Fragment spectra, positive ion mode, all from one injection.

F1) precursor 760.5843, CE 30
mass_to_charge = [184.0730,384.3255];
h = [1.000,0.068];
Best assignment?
Level 3: PC 34:1 | C42H82NO8P | [M+H]+. Only the total of carbons and double bonds is known. Retention 16.1 min.
Peaks: 184.0730 = C5H15NO4P+

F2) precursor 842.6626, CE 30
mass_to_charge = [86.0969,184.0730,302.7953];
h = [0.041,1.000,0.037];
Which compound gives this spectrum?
Fragments are those of a phosphatidylcholine. Mass fits PC 40:2, C48H92NO8P, as [M+H]+. Retention 16.1 min.
Peaks: 86.0969 = C5H12N+ | 184.0730 = C5H15NO4P+

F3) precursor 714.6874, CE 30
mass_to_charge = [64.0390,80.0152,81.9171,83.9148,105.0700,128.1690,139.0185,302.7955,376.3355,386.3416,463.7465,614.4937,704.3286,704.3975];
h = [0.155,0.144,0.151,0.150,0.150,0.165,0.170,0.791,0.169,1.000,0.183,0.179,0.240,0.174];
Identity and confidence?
Unknown. Retention 16.2 min.

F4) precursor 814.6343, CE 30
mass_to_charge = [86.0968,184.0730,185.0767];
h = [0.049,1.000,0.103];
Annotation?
Ion C46H89NO8P+, likely [M+H]+ of C46H88NO8P; structure open. Class: Glycerophospholipids. (p = 1.00). Retention 16.2 min.
Peaks: 86.0968 = C5H12N+ | 184.0730 = C5H15NO4P+

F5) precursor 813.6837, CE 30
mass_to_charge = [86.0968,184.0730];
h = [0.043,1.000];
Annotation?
Ion C47H94N2O6P+, likely [M+H]+ of C47H93N2O6P; structure open. Class: Sphingolipids. (p = 0.99). Retention 16.2 min.
Peaks: 86.0968 = C5H12N+ | 184.0730 = C5H15NO4P+

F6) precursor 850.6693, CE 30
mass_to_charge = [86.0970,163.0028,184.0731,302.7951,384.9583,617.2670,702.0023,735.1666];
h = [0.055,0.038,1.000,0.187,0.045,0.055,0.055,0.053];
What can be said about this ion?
ether phosphatidylcholine; PC O-42:5; C50H92NO7P; [M+H]+. Sum composition; the individual chains are not resolved. Retention 16.2 min.
Peaks: 86.0970 = C5H12N+ | 184.0731 = C5H15NO4P+

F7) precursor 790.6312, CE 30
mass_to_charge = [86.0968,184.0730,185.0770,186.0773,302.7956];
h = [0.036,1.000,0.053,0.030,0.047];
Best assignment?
[M+H]+ of PC 36:0, C44H88NO8P (rule-based lipid annotation). Retention 16.2 min.
Peaks: 184.0730 = C5H15NO4P+

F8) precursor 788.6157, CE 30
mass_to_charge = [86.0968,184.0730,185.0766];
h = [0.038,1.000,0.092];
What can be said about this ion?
Ion C44H87NO8P+, likely [M+H]+ of C44H86NO8P; structure open. Class: Glycerophospholipids. (p = 0.99). Retention 16.2 min.
Peaks: 184.0730 = C5H15NO4P+

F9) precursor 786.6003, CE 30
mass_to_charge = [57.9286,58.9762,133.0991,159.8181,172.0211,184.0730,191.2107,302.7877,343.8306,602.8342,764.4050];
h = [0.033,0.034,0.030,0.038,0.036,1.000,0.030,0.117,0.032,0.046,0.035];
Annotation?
Fragments are those of a phosphatidylcholine. Mass fits PC 36:2, C44H84NO8P, as [M+H]+. Retention 16.2 min.
Peaks: 184.0730 = C5H15NO4P+

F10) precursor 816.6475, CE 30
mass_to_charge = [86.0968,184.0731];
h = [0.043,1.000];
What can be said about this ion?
phosphatidylcholine; PC 38:1; C46H90NO8P; [M+H]+. Only the total of carbons and double bonds is known. Retention 16.2 min.
Peaks: 86.0968 = C5H12N+ | 184.0731 = C5H15NO4P+

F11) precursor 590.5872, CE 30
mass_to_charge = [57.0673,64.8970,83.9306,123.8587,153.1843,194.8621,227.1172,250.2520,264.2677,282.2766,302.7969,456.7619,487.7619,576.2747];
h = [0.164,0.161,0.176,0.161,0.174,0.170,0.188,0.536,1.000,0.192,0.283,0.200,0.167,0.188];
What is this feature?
Level 3: Cer 39:1;O2 | C39H77NO3 | [M+H-H2O]+. Retention 16.3 min.

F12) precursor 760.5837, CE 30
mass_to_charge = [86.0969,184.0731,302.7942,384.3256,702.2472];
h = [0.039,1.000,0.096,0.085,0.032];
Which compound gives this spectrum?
Fragments are those of a phosphatidylcholine. Mass fits PC 34:1, C42H82NO8P, as [M+H]+. Retention 16.3 min.
Peaks: 184.0731 = C5H15NO4P+

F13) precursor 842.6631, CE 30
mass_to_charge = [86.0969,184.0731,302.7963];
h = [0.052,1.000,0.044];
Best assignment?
phosphatidylcholine; PC 40:2; C48H92NO8P; [M+H]+. Retention 16.3 min.
Peaks: 86.0969 = C5H12N+ | 184.0731 = C5H15NO4P+

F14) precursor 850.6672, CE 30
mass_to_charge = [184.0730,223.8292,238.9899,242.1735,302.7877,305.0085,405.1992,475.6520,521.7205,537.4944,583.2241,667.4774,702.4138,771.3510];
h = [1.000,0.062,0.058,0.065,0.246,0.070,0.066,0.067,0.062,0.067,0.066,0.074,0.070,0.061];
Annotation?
[M+H]+ of PC O-42:5, C50H92NO7P (rule-based lipid annotation). Retention 16.4 min.
Peaks: 184.0730 = C5H15NO4P+

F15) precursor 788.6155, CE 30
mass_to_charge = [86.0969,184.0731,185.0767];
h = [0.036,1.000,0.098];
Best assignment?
Ion C44H87NO8P+, likely [M+H]+ of C44H86NO8P; structure open. Class: Glycerophospholipids. (p = 0.99). Retention 16.4 min.
Peaks: 184.0731 = C5H15NO4P+

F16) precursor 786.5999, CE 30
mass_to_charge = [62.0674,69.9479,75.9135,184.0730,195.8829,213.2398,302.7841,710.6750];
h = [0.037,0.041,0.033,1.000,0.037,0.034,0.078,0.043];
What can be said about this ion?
Level 3: PC 36:2 | C44H84NO8P | [M+H]+. Retention 16.4 min.
Peaks: 184.0730 = C5H15NO4P+

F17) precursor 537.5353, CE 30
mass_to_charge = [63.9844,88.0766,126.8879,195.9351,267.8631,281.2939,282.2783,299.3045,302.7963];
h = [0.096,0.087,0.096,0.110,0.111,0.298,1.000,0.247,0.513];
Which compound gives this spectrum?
Unassigned. Retention 16.4 min.

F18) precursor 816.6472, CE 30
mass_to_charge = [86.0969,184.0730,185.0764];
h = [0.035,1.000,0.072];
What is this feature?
[M+H]+ of PC 38:1, C46H90NO8P (rule-based lipid annotation). Retention 16.4 min.
Peaks: 184.0730 = C5H15NO4P+

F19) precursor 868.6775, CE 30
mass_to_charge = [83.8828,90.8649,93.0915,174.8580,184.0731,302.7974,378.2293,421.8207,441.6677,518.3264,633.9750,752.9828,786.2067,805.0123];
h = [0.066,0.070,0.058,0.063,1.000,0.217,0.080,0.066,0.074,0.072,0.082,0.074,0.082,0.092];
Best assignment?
PC 42:3, C50H94NO8P, [M+H]+; phosphatidylcholine by its class-specific fragments. Retention 16.4 min.
Peaks: 184.0731 = C5H15NO4P+ | 378.2293 = C21H32NO5+ | 518.3264 = C26H49NO7P+

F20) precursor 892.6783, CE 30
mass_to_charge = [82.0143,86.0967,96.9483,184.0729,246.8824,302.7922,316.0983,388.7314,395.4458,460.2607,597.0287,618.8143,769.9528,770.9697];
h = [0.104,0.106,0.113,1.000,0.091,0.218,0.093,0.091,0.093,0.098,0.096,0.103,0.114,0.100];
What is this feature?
PC 44:5, C52H94NO8P, [M+H]+; phosphatidylcholine by its class-specific fragments. Retention 16.4 min.
Peaks: 86.0967 = C5H12N+ | 184.0729 = C5H15NO4P+

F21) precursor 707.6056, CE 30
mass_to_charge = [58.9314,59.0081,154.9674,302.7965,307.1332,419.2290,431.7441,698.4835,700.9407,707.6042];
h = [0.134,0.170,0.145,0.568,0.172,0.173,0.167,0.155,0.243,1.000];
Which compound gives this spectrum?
Unassigned. Retention 16.4 min.

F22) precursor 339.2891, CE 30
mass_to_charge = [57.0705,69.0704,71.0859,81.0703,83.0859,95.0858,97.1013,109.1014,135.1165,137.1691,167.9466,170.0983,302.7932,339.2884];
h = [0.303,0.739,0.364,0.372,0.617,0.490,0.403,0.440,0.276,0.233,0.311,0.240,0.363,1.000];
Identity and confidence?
The ion is C21H39O3+. May be an in-source fragment. (p = 0.99). Retention 16.4 min.
Peaks: 57.0705 = C4H9+ | 69.0704 = C5H9+ | 71.0859 = C5H11+ | 81.0703 = C6H9+ | 83.0859 = C6H11+ | 95.0858 = C7H11+ | 97.1013 = C7H13+ | 109.1014 = C8H13+ | 135.1165 = C10H15+ | 339.2884 = C21H39O3+ (precursor)

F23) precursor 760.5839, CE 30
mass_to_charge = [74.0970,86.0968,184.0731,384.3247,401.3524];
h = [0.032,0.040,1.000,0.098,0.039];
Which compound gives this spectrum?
phosphatidylcholine; PC 34:1; C42H82NO8P; [M+H]+. Retention 16.5 min.
Peaks: 184.0731 = C5H15NO4P+

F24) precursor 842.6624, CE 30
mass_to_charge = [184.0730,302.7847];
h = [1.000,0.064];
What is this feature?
Level 3: PC 40:2 | C48H92NO8P | [M+H]+. Retention 16.5 min.
Peaks: 184.0730 = C5H15NO4P+

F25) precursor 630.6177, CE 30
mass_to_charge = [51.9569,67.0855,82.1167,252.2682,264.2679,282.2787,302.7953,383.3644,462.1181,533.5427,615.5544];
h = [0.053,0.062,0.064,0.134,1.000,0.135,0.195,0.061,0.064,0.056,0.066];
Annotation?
Level 3: Cer 18:1;O2/24:1 | C42H81NO3 | [M+H-H2O]+. Retention 16.5 min.
Peaks: 252.2682 = C17H34N+

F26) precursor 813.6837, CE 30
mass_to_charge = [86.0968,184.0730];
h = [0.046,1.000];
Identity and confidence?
Ion C47H94N2O6P+, likely [M+H]+ of C47H93N2O6P; structure open. Class: Sphingolipids. (p = 0.99). Retention 16.5 min.
Peaks: 86.0968 = C5H12N+ | 184.0730 = C5H15NO4P+

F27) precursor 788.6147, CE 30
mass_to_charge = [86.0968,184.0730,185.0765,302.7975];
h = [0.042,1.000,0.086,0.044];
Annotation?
Lipid PC 36:1 (C44H86NO8P, [M+H]+); chains and positions are not fixed. (p = 0.93). Retention 16.5 min.
Peaks: 86.0968 = C5H12N+ | 184.0730 = C5H15NO4P+

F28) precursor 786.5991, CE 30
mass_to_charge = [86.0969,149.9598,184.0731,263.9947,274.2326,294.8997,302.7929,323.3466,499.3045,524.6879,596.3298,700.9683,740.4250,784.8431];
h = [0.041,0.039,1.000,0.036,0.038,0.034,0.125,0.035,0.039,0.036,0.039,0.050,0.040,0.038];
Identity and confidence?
PC 36:2, C44H84NO8P, [M+H]+; phosphatidylcholine by its class-specific fragments. Retention 16.6 min.
Peaks: 86.0969 = C5H12N+ | 184.0731 = C5H15NO4P+

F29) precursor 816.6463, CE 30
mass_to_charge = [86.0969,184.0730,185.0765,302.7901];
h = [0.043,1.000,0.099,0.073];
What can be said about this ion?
Lipid: PC 38:1 (C46H90NO8P, [M+H]+). Retention 16.6 min.
Peaks: 86.0969 = C5H12N+ | 184.0730 = C5H15NO4P+

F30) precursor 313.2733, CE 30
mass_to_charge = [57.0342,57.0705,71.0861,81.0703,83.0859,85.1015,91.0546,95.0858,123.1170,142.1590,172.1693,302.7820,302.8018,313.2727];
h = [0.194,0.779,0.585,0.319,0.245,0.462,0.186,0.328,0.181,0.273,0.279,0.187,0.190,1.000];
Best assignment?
The ion is C19H37O3+. Class: Glycerolipids. (p = 1.00). Retention 16.6 min.
Peaks: 57.0342 = C3H5O+ | 57.0705 = C4H9+ | 71.0861 = C5H11+ | 81.0703 = C6H9+ | 83.0859 = C6H11+ | 85.1015 = C6H13+ | 91.0546 = C7H7+ | 95.0858 = C7H11+ | 123.1170 = C9H15+ | 313.2727 = C19H37O3+ (precursor)

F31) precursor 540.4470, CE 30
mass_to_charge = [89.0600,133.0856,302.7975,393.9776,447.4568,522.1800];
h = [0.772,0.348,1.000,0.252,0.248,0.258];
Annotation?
Not annotated. Retention 16.6 min.

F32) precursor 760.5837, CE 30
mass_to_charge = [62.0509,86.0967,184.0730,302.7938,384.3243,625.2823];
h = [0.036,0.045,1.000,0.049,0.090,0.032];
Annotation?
phosphatidylcholine; PC 34:1; C42H82NO8P; [M+H]+. Retention 16.6 min.
Peaks: 86.0967 = C5H12N+ | 184.0730 = C5H15NO4P+

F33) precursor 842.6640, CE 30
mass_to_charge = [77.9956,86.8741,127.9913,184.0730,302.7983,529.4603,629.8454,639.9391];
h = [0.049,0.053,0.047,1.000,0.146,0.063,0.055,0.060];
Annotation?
PC 40:2, C48H92NO8P, [M+H]+; phosphatidylcholine by its class-specific fragments. Retention 16.7 min.
Peaks: 184.0730 = C5H15NO4P+

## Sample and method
Mass spectrometer: Thermo Q Exactive HF-X Orbitrap
Study design: Hep3B liver cells expressing wild type or I148M mutant PNPLA3 were grown with or without oleic acid to study effects on the cellular lipidome. The design crosses genotype with oleic acid supplementation, with three biological replicates and technical injections each.
This injection: method: data-dependent MS2, positive mode; run type: pooled QC; material: Hep3B Cells; chromatography: Reversed phase; Thermo Accucore C30 (150 x 2.1mm,2.6um)
Data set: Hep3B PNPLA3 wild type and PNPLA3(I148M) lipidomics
